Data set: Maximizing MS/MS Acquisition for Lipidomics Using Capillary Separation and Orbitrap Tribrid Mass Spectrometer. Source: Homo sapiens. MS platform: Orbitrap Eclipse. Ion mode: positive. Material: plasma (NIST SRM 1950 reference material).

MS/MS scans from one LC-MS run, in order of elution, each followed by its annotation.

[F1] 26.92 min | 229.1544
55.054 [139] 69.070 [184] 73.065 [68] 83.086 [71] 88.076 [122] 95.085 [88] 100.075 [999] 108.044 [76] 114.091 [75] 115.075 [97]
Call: Best ion formula, uncertain: C11H21N2O3+.
Peaks:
55.054 = C4H7+ loss of C7H14N2O3
69.070 = C5H9+ loss of C6H12N2O3
73.065 = C4H9O+ loss of C7H12N2O2
83.086 = C6H11+ loss of C5H10N2O3
88.076 = C4H10NO+ loss of C7H11NO2
95.085 = C7H11+ loss of C4H10N2O3
100.075 = C5H10NO+ loss of C6H11NO2
108.044 = C6H6NO+ loss of C5H15NO2
114.091 = C6H12NO+ loss of C5H9NO2
115.075 = C6H11O2+ loss of C5H10N2O

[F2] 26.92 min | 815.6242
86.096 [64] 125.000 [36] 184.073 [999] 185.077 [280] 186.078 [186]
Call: Not annotated.

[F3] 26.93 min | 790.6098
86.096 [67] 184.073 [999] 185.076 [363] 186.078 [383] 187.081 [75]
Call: No confident match or formula.

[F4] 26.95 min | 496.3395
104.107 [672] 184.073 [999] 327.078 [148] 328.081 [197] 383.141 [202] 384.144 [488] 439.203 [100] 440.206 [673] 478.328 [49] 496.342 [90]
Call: Fragments are those of a lysophosphatidylcholine. Mass fits LPC 16:0, C24H50NO7P, as [M+H]+.
Peaks:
104.107 = C5H14NO+
184.073 = C5H15NO4P+
478.328 = C24H49NO6P+ loss of H2O
496.342 = C24H51NO7P+ precursor

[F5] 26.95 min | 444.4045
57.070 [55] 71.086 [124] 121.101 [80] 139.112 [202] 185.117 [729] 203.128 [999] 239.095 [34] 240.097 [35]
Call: Likely formula C26H50O4 ([M+NH4]+, ion C26H54NO4+). Class: Fatty Acyls.
Possible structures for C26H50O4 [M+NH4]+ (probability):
bis (2ethylhexyl) sebacate, CCCCC(CC)COC(=O)CCCCCCCCC(=O)OCC(CC)CCCC (0.22)
Dioctyl sebacate, CCCCCCCCOC(=O)CCCCCCCCC(=O)OCCCCCCCC (0.08)
none of these (0.70)
Peaks:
57.070 = C4H9+
71.086 = C5H11+
121.101 = C9H13+
139.112 = C9H15O+
185.117 = C10H17O3+
203.128 = C10H19O4+
